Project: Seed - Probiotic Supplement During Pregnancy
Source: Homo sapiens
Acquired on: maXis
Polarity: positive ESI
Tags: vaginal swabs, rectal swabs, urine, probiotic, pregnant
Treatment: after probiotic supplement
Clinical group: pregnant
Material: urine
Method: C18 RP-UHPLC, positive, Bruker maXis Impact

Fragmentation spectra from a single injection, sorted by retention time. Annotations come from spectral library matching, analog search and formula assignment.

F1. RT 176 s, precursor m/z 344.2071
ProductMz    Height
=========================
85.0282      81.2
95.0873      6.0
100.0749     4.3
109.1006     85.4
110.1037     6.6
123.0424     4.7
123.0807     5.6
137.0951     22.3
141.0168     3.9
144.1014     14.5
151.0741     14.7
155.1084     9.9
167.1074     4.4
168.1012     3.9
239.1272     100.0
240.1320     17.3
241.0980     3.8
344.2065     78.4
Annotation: Lipid: CAR 10:2;O2 (C17H29NO6, [M+H]+).
Peak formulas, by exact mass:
85.0282 C4H5O2+
100.0749 C5H10NO+
109.1006 C8H13+
123.0807 C8H11O+
137.0951 C9H13O+
144.1014 C7H14NO2+
151.0741 C9H11O2+
167.1074 C10H15O2+
239.1272 C13H19O4+
344.2065 C17H30NO6+ precursor

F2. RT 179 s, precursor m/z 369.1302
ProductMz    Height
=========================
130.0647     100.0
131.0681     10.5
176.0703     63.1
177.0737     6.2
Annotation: Ion C16H21N2O8+, likely [M+NH4]+ of C16H17NO8; structure open.
Peak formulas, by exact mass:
130.0647 C9H8N+
176.0703 C10H10NO2+
Candidates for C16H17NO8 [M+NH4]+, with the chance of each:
O=C(O)Cc1cn(C2OC(C(=O)O)C(O)C(O)C2O)c2ccccc12 (in silico) 0.13
Indolylacetylglucuronide, O=C(Cc1c[nH]c2ccccc12)OC1OC(C(=O)O)C(O)C(O)C1O 0.05
other 0.82

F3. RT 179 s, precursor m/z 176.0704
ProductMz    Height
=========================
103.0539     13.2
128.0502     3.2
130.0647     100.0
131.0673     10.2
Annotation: Ion C10H10NO2+, likely [M+H]+ of C10H9NO2; structure open. Class: Indoles and derivatives.
Peak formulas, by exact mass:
103.0539 C8H7+
130.0647 C9H8N+
Candidates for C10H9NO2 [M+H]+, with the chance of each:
Indole-3-acetic acid, O=C(O)Cc1c[nH]c2ccccc12 0.50
other 0.50

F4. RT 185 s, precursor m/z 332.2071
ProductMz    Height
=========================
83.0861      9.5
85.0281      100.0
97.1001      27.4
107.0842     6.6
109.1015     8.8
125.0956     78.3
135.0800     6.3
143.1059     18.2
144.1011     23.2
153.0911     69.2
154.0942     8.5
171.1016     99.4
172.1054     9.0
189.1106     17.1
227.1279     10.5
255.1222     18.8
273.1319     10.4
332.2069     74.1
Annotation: CAR 9:1;O2, C16H29NO6, [M+H]+; acylcarnitine by its class-specific fragments. Only the carbons, unsaturation and extra oxygens of the chain are known.
Peak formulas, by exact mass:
83.0861 C6H11+
85.0281 C4H5O2+
97.1001 C7H13+
107.0842 C8H11+
109.1015 C8H13+
125.0956 C8H13O+
135.0800 C9H11O+
143.1059 C8H15O2+
144.1011 C7H14NO2+
153.0911 C9H13O2+
171.1016 C9H15O3+
189.1106 C9H17O4+
227.1279 C12H19O4+
255.1222 C13H19O5+
273.1319 C13H21O6+
332.2069 C16H30NO6+ precursor

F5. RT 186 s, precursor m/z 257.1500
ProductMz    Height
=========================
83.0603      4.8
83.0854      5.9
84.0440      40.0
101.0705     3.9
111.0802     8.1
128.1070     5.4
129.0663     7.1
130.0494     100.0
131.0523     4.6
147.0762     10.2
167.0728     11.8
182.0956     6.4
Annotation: Composition C12H21N2O4+; not identified further. Class: Carboxylic acids and derivatives.
Peak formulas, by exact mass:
83.0603 C4H7N2+
83.0854 C6H11+
84.0440 C4H6NO+
111.0802 C7H11O+
128.1070 C7H14NO+
129.0663 C5H9N2O2+
130.0494 C5H8NO3+
147.0762 C5H11N2O3+
167.0728 C12H9N+•
Candidates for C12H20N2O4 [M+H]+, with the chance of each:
C=CCCCCC(=O)NC(CCC(N)=O)C(=O)O (in silico) 0.12
N(2)-[(2E)-3-methylhex-2-enoyl]-glutamine, CCCC(C)=CC(=O)NC(CCC(N)=O)C(=O)O 0.06
other 0.82

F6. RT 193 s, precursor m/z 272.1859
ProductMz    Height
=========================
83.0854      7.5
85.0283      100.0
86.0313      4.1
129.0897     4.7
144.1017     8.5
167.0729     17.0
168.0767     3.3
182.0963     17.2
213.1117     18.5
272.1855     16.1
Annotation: [M+H]+ of CAR 7:1, C14H25NO4 (rule-based lipid annotation). Double-bond position and branching are not determined.
Peak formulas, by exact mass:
83.0854 C6H11+
85.0283 C4H5O2+
129.0897 C7H13O2+
144.1017 C7H14NO2+
213.1117 C11H17O4+
272.1855 C14H26NO4+ precursor

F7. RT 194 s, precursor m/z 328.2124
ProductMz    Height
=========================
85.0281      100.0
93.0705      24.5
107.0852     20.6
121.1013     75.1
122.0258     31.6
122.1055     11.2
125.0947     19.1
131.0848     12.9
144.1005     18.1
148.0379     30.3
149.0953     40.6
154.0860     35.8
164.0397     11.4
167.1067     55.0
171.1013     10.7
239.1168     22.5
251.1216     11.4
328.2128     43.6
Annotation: Fragments are those of a acylcarnitine. Mass fits CAR 10:2;O, C17H29NO5, as [M+H]+. Only the carbons, unsaturation and extra oxygens of the chain are known.
Peak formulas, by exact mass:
85.0281 C4H5O2+
93.0705 C7H9+
107.0852 C8H11+
121.1013 C9H13+
125.0947 C8H13O+
131.0848 C10H11+
144.1005 C7H14NO2+
148.0379 C8H6NO2+
149.0953 C10H13O+
154.0860 C8H12NO2+
167.1067 C10H15O2+
171.1013 C9H15O3+
328.2128 C17H30NO5+ precursor

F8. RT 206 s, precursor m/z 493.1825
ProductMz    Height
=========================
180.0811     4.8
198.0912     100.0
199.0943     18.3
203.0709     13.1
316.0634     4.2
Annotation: No confident match or formula.

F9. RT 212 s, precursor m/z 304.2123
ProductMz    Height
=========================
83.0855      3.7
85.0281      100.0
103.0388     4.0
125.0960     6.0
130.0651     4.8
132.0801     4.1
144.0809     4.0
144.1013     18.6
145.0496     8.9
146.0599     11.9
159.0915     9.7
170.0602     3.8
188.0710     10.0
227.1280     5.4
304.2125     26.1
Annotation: acylcarnitine; CAR 8:0;O; C15H29NO5; [M+H]+. Only the carbons, unsaturation and extra oxygens of the chain are known.
Peak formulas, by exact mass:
85.0281 C4H5O2+
125.0960 C8H13O+
130.0651 C9H8N+
132.0801 C9H10N+
144.1013 C7H14NO2+
145.0496 C6H9O4+
146.0599 C9H8NO+
227.1280 C12H19O4+
304.2125 C15H30NO5+ precursor

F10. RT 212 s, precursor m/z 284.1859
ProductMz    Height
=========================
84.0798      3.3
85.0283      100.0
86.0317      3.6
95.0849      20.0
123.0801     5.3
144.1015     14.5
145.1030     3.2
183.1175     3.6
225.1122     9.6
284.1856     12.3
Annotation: Lipid: CAR 8:2 (C15H25NO4, [M+H]+).
Peak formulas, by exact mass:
85.0283 C4H5O2+
95.0849 C7H11+
123.0801 C8H11O+
144.1015 C7H14NO2+
225.1122 C12H17O4+
284.1856 C15H26NO4+ precursor

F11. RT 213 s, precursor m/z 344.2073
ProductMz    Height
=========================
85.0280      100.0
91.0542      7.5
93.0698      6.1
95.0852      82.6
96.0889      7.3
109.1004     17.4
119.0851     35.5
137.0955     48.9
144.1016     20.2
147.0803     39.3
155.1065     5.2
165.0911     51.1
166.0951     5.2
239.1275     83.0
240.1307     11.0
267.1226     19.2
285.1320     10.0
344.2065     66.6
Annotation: [M+H]+ of CAR 10:2;O2, C17H29NO6 (rule-based lipid annotation). The places of the oxygens and of any double bond are not determined.
Peak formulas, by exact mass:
85.0280 C4H5O2+
91.0542 C7H7+
93.0698 C7H9+
95.0852 C7H11+
109.1004 C8H13+
119.0851 C9H11+
137.0955 C9H13O+
144.1016 C7H14NO2+
147.0803 C10H11O+
155.1065 C9H15O2+
165.0911 C10H13O2+
239.1275 C13H19O4+
267.1226 C14H19O5+
285.1320 C14H21O6+
344.2065 C17H30NO6+ precursor

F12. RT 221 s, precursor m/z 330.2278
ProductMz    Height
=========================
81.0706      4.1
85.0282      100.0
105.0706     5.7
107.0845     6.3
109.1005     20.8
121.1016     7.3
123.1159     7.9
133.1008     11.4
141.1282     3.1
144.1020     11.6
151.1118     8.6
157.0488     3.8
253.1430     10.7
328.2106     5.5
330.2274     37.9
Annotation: Fragments are those of a acylcarnitine. Mass fits CAR 10:1;O, C17H31NO5, as [M+H]+.
Peak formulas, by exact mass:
81.0706 C6H9+
85.0282 C4H5O2+
105.0706 C8H9+
107.0845 C8H11+
109.1005 C8H13+
121.1016 C9H13+
123.1159 C9H15+
133.1008 C10H13+
144.1020 C7H14NO2+
151.1118 C10H15O+
253.1430 C14H21O4+
330.2274 C17H32NO5+ precursor

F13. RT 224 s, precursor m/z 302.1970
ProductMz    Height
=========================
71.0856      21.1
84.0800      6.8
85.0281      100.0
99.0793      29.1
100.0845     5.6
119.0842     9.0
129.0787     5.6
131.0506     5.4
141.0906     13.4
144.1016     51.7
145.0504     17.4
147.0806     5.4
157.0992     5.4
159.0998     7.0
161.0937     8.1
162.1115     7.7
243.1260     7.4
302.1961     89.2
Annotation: acylcarnitine; CAR 8:1;O; C15H27NO5; [M+H]+.
Peak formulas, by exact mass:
71.0856 C5H11+
84.0800 C5H10N+
85.0281 C4H5O2+
99.0793 C6H11O+
119.0842 C9H11+
141.0906 C8H13O2+
144.1016 C7H14NO2+
145.0504 C6H9O4+
147.0806 C10H11O+
162.1115 C7H16NO3+
302.1961 C15H28NO5+ precursor

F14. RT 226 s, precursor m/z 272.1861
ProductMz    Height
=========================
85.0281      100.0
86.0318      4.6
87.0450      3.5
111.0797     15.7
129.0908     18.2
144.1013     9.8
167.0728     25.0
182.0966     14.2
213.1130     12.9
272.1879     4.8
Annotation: CAR 7:1, C14H25NO4, [M+H]+; acylcarnitine by its class-specific fragments. Double-bond position and branching are not determined.
Peak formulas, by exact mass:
85.0281 C4H5O2+
111.0797 C7H11O+
129.0908 C7H13O2+
144.1013 C7H14NO2+
213.1130 C11H17O4+
272.1879 C14H26NO4+ precursor

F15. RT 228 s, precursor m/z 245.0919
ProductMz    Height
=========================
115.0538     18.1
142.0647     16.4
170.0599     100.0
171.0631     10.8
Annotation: Ion C13H13N2O3+, likely [M+H]+ of C13H12N2O3; structure open. Class: Carboxylic acids and derivatives.
Peak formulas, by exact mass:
115.0538 C9H7+
142.0647 C10H8N+
170.0599 C11H8NO+
Candidates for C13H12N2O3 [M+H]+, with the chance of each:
Indolyl-3-acryloylglycine, O=C(O)CNC(=O)C=Cc1c[nH]c2ccccc12 0.30
2-[3-(1H-indol-2-yl)prop-2-enoylamino]acetic acid, O=C(O)CNC(=O)C=Cc1cc2ccccc2[nH]1 0.18
other 0.52

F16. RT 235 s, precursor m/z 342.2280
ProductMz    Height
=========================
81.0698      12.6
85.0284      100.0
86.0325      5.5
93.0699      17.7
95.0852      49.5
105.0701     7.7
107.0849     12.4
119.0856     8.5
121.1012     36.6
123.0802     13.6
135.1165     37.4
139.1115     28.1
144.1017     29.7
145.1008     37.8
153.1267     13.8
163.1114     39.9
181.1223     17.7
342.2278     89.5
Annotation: CAR 11:2;O, C18H31NO5, [M+H]+; acylcarnitine by its class-specific fragments. The places of the oxygens and of any double bond are not determined.
Peak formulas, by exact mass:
81.0698 C6H9+
85.0284 C4H5O2+
93.0699 C7H9+
95.0852 C7H11+
105.0701 C8H9+
107.0849 C8H11+
119.0856 C9H11+
121.1012 C9H13+
123.0802 C8H11O+
135.1165 C10H15+
139.1115 C9H15O+
144.1017 C7H14NO2+
145.1008 C11H13+
153.1267 C10H17O+
163.1114 C11H15O+
181.1223 C11H17O2+
342.2278 C18H32NO5+ precursor

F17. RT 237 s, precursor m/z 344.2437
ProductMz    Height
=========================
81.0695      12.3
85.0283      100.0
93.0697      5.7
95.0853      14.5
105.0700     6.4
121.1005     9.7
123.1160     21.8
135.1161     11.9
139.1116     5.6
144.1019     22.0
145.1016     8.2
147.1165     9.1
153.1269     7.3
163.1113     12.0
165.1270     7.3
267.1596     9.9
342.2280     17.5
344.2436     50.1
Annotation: Level 3: CAR 11:1;O | C18H33NO5 | [M+H]+. The places of the oxygens and of any double bond are not determined.
Peak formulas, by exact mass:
81.0695 C6H9+
85.0283 C4H5O2+
93.0697 C7H9+
95.0853 C7H11+
105.0700 C8H9+
121.1005 C9H13+
123.1160 C9H15+
135.1161 C10H15+
139.1116 C9H15O+
144.1019 C7H14NO2+
145.1016 C11H13+
147.1165 C11H15+
153.1269 C10H17O+
163.1113 C11H15O+
165.1270 C11H17O+
267.1596 C15H23O4+
344.2436 C18H34NO5+ precursor

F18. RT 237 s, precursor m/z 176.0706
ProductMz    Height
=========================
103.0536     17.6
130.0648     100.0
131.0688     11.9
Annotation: Ion C10H10NO2+, likely [M+H]+ of C10H9NO2; structure open. Class: Indoles and derivatives.
Peak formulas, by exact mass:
103.0536 C8H7+
130.0648 C9H8N+
Candidates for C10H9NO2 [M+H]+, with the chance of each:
Indole-3-acetic acid, O=C(O)Cc1c[nH]c2ccccc12 0.35
other 0.65

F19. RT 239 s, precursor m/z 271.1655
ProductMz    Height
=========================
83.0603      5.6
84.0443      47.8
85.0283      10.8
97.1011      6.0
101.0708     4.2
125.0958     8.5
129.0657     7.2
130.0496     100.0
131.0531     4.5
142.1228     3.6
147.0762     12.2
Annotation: Ion C13H23N2O4+, likely [M+H]+ of C13H22N2O4; structure open. Class: Carboxylic acids and derivatives.
Peak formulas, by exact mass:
83.0603 C4H7N2+
84.0443 C4H6NO+
85.0283 C4H5O2+
97.1011 C7H13+
101.0708 C4H9N2O+
125.0958 C8H13O+
129.0657 C5H9N2O2+
130.0496 C5H8NO3+
147.0762 C5H11N2O3+

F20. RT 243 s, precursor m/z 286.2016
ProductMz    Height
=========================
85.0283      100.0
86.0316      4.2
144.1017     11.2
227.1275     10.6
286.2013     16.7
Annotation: Composition C15H28NO4+; not identified further. Class: Fatty Acyls.
Peak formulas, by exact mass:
85.0283 C4H5O2+
144.1017 C7H14NO2+
227.1275 C12H19O4+
286.2013 C15H28NO4+ precursor

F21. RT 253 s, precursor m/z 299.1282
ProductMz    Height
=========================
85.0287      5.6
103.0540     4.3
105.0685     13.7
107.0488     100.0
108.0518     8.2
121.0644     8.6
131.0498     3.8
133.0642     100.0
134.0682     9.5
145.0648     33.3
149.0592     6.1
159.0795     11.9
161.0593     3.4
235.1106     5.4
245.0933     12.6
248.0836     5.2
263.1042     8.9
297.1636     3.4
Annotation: Putatively Enterolactone (C18H18O4, [M+H]+): O=C1OCC(Cc2cccc(O)c2)C1Cc1cccc(O)c1. Belongs to Lignans, neolignans and related compounds / Furanoid lignans.
Peak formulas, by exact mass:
105.0685 C8H9+
107.0488 C7H7O+ (piece *Cc1cccc(O)c1)
121.0644 C8H9O+
131.0498 C9H7O+
133.0642 C9H9O+
145.0648 C10H9O+
149.0592 C9H9O2+
159.0795 C11H11O+
161.0593 C10H9O2+
235.1106 C17H15O+
263.1042 C18H15O2+

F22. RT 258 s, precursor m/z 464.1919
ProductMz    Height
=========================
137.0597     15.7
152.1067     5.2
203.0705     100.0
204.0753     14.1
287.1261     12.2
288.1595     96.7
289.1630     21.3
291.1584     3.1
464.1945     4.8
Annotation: Ion C23H30NO9+, likely [M+H]+ of C23H29NO9; structure open. Class: Organooxygen compounds.
Peak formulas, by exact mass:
137.0597 C8H9O2+
152.1067 C9H14NO+
203.0705 C12H11O3+
287.1261 C17H19O4+
288.1595 C17H22NO3+
464.1945 C23H30NO9+ precursor
Candidates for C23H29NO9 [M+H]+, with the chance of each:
COc1cc(C=CC=CC(=O)N2CCCCC2)ccc1OC1OC(C(=O)O)C(O)C(O)C1O (in silico) 0.20
other 0.80

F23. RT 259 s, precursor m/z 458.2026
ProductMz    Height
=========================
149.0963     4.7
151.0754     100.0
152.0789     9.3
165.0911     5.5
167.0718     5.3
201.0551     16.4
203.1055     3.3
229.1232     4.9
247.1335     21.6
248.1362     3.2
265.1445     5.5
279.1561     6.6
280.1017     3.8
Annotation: Ion C21H32NO10+, likely [M+NH4]+ of C21H28O10; structure open. Class: Organooxygen compounds.
Peak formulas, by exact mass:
149.0963 C10H13O+
151.0754 C9H11O2+
165.0911 C10H13O2+
201.0551 C12H9O3+
229.1232 C15H17O2+
247.1335 C15H19O3+
265.1445 C15H21O4+
Candidates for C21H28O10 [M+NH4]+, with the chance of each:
gamma-CEHC glucuronide, Cc1c(OC2OC(C(=O)O)C(O)C(O)C2O)cc2c(c1C)OC(C)(CCC(=O)O)CC2 0.45
other 0.55

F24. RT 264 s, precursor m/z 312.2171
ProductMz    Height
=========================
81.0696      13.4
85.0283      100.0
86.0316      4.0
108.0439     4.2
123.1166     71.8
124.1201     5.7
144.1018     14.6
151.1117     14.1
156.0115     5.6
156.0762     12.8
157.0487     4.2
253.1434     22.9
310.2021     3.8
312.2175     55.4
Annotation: CAR 10:2, C17H29NO4, [M+H]+; acylcarnitine by its class-specific fragments. The chain is known only by its carbons and double bonds.
Peak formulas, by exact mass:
81.0696 C6H9+
85.0283 C4H5O2+
108.0439 C6H6NO+
123.1166 C9H15+
144.1018 C7H14NO2+
151.1117 C10H15O+
157.0487 C7H9O4+
253.1434 C14H21O4+
312.2175 C17H30NO4+ precursor

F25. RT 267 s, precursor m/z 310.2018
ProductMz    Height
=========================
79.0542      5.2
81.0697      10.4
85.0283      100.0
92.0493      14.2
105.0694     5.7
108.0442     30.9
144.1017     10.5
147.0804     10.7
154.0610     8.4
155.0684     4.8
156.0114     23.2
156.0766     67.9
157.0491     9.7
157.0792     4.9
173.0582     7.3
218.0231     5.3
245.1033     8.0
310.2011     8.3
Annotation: acylcarnitine; CAR 10:3; C17H27NO4; [M+H]+. Double-bond position and branching are not determined.
Peak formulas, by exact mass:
79.0542 C6H7+
81.0697 C6H9+
85.0283 C4H5O2+
92.0493 C6H6N+
105.0694 C8H9+
108.0442 C6H6NO+
144.1017 C7H14NO2+
147.0804 C10H11O+
157.0491 C7H9O4+
310.2011 C17H28NO4+ precursor

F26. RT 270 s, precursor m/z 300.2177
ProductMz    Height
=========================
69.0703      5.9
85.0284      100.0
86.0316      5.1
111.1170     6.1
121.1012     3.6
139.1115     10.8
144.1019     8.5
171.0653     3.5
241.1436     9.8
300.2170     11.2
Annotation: Lipid: CAR 9:1 (C16H29NO4, [M+H]+). The chain is known only by its carbons and double bonds.
Peak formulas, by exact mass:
69.0703 C5H9+
85.0284 C4H5O2+
111.1170 C8H15+
139.1115 C9H15O+
144.1019 C7H14NO2+
241.1436 C13H21O4+
300.2170 C16H30NO4+ precursor

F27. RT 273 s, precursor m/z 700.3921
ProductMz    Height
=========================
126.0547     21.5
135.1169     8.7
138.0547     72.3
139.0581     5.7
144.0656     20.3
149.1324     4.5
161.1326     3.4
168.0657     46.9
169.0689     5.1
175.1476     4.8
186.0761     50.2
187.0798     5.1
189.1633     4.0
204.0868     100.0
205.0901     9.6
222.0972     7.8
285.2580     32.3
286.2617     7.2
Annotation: Composition C35H58NO13+; not identified further. Class: Steroids and steroid derivatives.
Peak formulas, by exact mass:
126.0547 C6H8NO2+
135.1169 C10H15+
138.0547 C7H8NO2+
144.0656 C6H10NO3+
149.1324 C11H17+
168.0657 C8H10NO3+
175.1476 C13H19+
186.0761 C8H12NO4+
189.1633 C14H21+
204.0868 C8H14NO5+
222.0972 C8H16NO6+
285.2580 C21H33+

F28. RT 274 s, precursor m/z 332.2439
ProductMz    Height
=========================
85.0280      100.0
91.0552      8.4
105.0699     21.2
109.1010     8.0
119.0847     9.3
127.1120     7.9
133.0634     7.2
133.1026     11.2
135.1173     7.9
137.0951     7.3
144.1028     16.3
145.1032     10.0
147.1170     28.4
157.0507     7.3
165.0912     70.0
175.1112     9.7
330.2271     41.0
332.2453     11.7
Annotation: Level 3: CAR 10:0;O | C17H33NO5 | [M+H]+. Only the carbons, unsaturation and extra oxygens of the chain are known.
Peak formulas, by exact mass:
85.0280 C4H5O2+
91.0552 C7H7+
105.0699 C8H9+
109.1010 C8H13+
119.0847 C9H11+
127.1120 C8H15O+
133.0634 C9H9O+
135.1173 C10H15+
137.0951 C9H13O+
147.1170 C11H15+
165.0912 C10H13O2+
175.1112 C12H15O+
332.2453 C17H34NO5+ precursor

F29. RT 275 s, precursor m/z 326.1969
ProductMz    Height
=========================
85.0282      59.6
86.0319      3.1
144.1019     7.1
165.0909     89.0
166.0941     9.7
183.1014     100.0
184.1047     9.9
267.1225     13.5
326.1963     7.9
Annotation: [M+H]+ of CAR 10:3;O, C17H27NO5 (rule-based lipid annotation). The places of the oxygens and of any double bond are not determined.
Peak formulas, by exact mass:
85.0282 C4H5O2+
144.1019 C7H14NO2+
165.0909 C10H13O2+
183.1014 C10H15O3+
267.1225 C14H19O5+
326.1963 C17H28NO5+ precursor
